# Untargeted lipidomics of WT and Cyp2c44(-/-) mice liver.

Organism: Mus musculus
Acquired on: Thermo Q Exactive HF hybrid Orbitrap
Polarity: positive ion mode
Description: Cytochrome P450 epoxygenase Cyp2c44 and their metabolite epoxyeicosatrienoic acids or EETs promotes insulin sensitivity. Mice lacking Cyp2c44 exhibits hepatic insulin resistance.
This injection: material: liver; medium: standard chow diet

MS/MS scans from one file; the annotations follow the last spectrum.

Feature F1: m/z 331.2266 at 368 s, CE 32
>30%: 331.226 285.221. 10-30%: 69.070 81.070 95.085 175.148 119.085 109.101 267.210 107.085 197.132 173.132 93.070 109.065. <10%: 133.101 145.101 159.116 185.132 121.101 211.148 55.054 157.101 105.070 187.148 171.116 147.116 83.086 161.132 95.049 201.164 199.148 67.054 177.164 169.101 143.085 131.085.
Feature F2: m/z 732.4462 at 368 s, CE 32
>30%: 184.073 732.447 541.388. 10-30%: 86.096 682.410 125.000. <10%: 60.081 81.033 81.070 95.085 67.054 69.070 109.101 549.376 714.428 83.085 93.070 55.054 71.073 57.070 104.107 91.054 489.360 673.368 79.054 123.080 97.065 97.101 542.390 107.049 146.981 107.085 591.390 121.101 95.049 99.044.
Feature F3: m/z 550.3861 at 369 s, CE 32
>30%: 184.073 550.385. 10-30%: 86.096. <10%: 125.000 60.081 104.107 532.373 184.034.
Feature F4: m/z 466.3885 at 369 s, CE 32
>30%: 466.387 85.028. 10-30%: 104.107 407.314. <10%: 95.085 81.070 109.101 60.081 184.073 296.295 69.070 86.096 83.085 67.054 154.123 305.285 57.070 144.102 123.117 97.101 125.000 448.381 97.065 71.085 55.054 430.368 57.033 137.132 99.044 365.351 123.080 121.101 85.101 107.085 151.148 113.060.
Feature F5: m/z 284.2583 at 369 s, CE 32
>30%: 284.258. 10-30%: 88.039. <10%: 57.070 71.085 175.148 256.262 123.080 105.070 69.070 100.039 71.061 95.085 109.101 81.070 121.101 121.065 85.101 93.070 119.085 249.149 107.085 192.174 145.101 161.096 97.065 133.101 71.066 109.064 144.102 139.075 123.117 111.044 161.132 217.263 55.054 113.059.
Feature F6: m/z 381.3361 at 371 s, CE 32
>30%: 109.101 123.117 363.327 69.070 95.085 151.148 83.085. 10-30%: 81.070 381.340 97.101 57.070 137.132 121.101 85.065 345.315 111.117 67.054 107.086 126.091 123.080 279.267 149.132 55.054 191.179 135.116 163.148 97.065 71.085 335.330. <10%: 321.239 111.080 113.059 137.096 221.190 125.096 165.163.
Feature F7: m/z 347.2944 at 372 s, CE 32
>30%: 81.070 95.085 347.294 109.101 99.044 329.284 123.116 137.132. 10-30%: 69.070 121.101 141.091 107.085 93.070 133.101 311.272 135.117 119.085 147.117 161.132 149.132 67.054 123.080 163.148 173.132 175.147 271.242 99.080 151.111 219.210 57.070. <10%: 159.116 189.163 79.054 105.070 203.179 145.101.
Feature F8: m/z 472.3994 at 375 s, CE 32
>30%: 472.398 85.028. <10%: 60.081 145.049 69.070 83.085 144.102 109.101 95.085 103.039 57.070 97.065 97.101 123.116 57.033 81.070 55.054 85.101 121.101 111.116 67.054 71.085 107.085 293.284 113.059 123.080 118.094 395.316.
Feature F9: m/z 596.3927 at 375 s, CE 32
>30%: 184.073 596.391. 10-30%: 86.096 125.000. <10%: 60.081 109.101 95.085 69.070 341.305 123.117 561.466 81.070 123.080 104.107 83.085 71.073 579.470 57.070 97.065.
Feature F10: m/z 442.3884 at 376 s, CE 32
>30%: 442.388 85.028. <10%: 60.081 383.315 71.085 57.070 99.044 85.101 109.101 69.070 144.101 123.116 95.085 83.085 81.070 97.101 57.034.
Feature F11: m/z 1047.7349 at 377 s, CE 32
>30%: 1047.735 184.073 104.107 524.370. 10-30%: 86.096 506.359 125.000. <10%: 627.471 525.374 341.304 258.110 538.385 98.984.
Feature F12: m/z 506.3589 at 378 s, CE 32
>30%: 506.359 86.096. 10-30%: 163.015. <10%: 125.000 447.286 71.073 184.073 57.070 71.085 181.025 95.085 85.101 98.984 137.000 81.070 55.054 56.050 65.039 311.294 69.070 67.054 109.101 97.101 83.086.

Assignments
F1 (331.2266): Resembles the [M+H]+ spectrum of a known compound (CC(C=CC1=C(C)CCCC1(C)C)=CC=C1COC(=O)C=C1C, m/z 313.2162); the precursor differs by +H2O. Ion formula C21H31O3+. Probably water added: a hydrated form, or a less dehydrated ion of the same compound; the site is not known. The link is tentative.
Assigned peaks: 331.226 C21H31O3+ precursor | 285.221 C20H29O+ (loss of CH2O2) | 267.210 C20H27+ (loss of CH2O2 + H2O) | 211.148 C16H19+ | 201.164 C15H21+ | 199.148 C15H19+ | 197.132 C15H17+ | 187.148 C14H19+ | 185.132 C14H17+ | 175.148 C13H19+ | 173.132 C13H17+ | 171.116 C13H15+ | 169.101 C13H13+ | 161.132 C12H17+ | 159.116 C12H15+ | 157.101 C12H13+ | 147.116 C11H15+ | 145.101 C11H13+ | 143.085 C11H11+ | 133.101 C10H13+ | 131.085 C10H11+ | 119.085 C9H11+ | 109.101 C8H13+ | 109.065 C7H9O+ | 107.085 C8H11+ | 105.070 C8H9+ | 95.085 C7H11+ | 93.070 C7H9+ | 81.070 C6H9+ | 69.070 C5H9+ | 67.054 C5H7+ | 55.054 C4H7+
F2 (732.4462): Level 4: C37H66NO11P | [M+H]+.
Assigned peaks: 732.447 C37H67NO11P+ precursor | 682.410 C36H61NO9P+ (loss of CH6O2) | 184.073 C5H15NO4P+ | 125.000 C2H6O4P+ | 95.085 C7H11+ | 86.096 C5H12N+ | 81.070 C6H9+ | 81.033 C5H5O+ | 60.081 C3H10N+
F3 (550.3861): LPC 20:1, C28H56NO7P, [M+H]+; lysophosphatidylcholine by its class-specific fragments.
Assigned peaks: 550.385 C28H57NO7P+ precursor | 184.073 C5H15NO4P+ | 125.000 C2H6O4P+ | 86.096 C5H12N+
F4 (466.3885): C28H52NO4+; most likely C28H51NO4 as [M+H]+. No structure assigned.
Assigned peaks: 466.387 C28H52NO4+ precursor | 407.314 C25H43O4+ (loss of C3H9N) | 305.285 C21H37O+ | 296.295 C19H38NO+ | 154.123 C9H16NO+ | 109.101 C8H13+ | 104.107 C5H14NO+ | 95.085 C7H11+ | 86.096 C5H12N+ | 85.028 C4H5O2+ | 83.085 C6H11+ | 81.070 C6H9+ | 69.070 C5H9+ | 67.054 C5H7+ | 60.081 C3H10N+ | 57.070 C4H9+
F5 (284.2583): C17H34NO2+; most likely C17H33NO2 as [M+H]+. No structure assigned. (p = 0.93).
Ranked candidates for C17H33NO2 [M+H]+: 3-tetradecyl-1,3-oxazolidin-2-one, CCCCCCCCCCCCCCN1CCOC1=O (36%) | other (64%)
Assigned peaks: 284.258 C17H34NO2+ precursor | 256.262 C16H34NO+ (loss of CO) | 145.101 C11H13+ | 144.102 C7H14NO2+ | 133.101 C10H13+ | 121.065 C8H9O+ | 119.085 C9H11+ | 109.101 C8H13+ | 109.064 C7H9O+ | 107.085 C8H11+ | 105.070 C8H9+ | 100.039 C4H6NO2+ | 97.065 C6H9O+ | 95.085 C7H11+ | 93.070 C7H9+ | 88.039 C3H6NO2+ | 85.101 C6H13+ | 81.070 C6H9+ | 71.085 C5H11+ | 69.070 C5H9+ | 57.070 C4H9+
F6 (381.3361): Ion formula C24H45O3+; adduct and structure open.
Assigned peaks: 381.340 C24H45O3+ precursor | 363.327 C24H43O2+ (loss of H2O) | 345.315 C24H41O+ (loss of 2 H2O) | 335.330 C23H43O+ (loss of CH2O2) | 279.267 C19H35O+ | 221.190 C15H25O+ | 191.179 C14H23+ | 165.163 C12H21+ | 163.148 C12H19+ | 151.148 C11H19+ | 149.132 C11H17+ | 137.132 C10H17+ | 137.096 C9H13O+ | 135.116 C10H15+ | 125.096 C8H13O+ | 113.059 C6H9O2+ | 111.117 C8H15+ | 111.080 C7H11O+ | 109.101 C8H13+ | 107.086 C8H11+ | 97.101 C7H13+ | 97.065 C6H9O+ | 95.085 C7H11+ | 85.065 C5H9O+ | 83.085 C6H11+ | 81.070 C6H9+ | 71.085 C5H11+ | 69.070 C5H9+ | 67.054 C5H7+ | 57.070 C4H9+ | 55.054 C4H7+
F7 (347.2944): Ion formula C23H39O2+; adduct and structure open.
Assigned peaks: 347.294 C23H39O2+ precursor | 329.284 C23H37O+ (loss of H2O) | 311.272 C23H35+ (loss of 2 H2O) | 271.242 C20H31+ (loss of C3H8O2) | 219.210 C16H27+ | 203.179 C15H23+ | 189.163 C14H21+ | 175.147 C13H19+ | 173.132 C13H17+ | 163.148 C12H19+ | 161.132 C12H17+ | 159.116 C12H15+ | 151.111 C10H15O+ | 149.132 C11H17+ | 147.117 C11H15+ | 145.101 C11H13+ | 141.091 C8H13O2+ | 137.132 C10H17+ | 135.117 C10H15+ | 133.101 C10H13+ | 119.085 C9H11+ | 109.101 C8H13+ | 107.085 C8H11+ | 105.070 C8H9+ | 99.080 C6H11O+ | 99.044 C5H7O2+ | 95.085 C7H11+ | 93.070 C7H9+ | 81.070 C6H9+ | 79.054 C6H7+ | 69.070 C5H9+ | 67.054 C5H7+ | 57.070 C4H9+
F8 (472.3994): CAR 20:0;O, C27H53NO5, [M+H]+; acylcarnitine by its class-specific fragments.
Assigned peaks: 472.398 C27H54NO5+ precursor | 145.049 C6H9O4+ | 85.028 C4H5O2+ | 69.070 C5H9+ | 60.081 C3H10N+
F9 (596.3927): Ion formula C29H59NO9P+; adduct and structure open. (p = 0.95).
Assigned peaks: 596.391 C29H59NO9P+ precursor | 184.073 C5H15NO4P+ | 125.000 C2H6O4P+ | 86.096 C5H12N+ | 60.081 C3H10N+
F10 (442.3884): Lipid: CAR 19:0 (C26H51NO4, [M+H]+).
Assigned peaks: 442.388 C26H52NO4+ precursor | 383.315 C23H43O4+ (loss of C3H9N) | 99.044 C5H7O2+ | 85.028 C4H5O2+ | 71.085 C5H11+ | 60.081 C3H10N+ | 57.070 C4H9+
F11 (1047.7349): Ion formula C52H109N2O14P2+; adduct and structure open. Likely class: Glycerophospholipids. (p = 0.99).
Assigned peaks: 1047.735 C52H109N2O14P2+ precursor | 627.471 C31H68N2O8P+ | 184.073 C5H15NO4P+ | 125.000 C2H6O4P+ | 104.107 C5H14NO+ | 86.096 C5H12N+
F12 (506.3589): Ion formula C26H53NO6P+; adduct and structure open.
Assigned peaks: 506.359 C26H53NO6P+ precursor | 447.286 C23H44O6P+ (loss of C3H9N) | 184.073 C5H15NO4P+ | 181.025 C5H10O5P+ | 163.015 C5H8O4P+ | 125.000 C2H6O4P+ | 86.096 C5H12N+ | 71.085 C5H11+ | 57.070 C4H9+
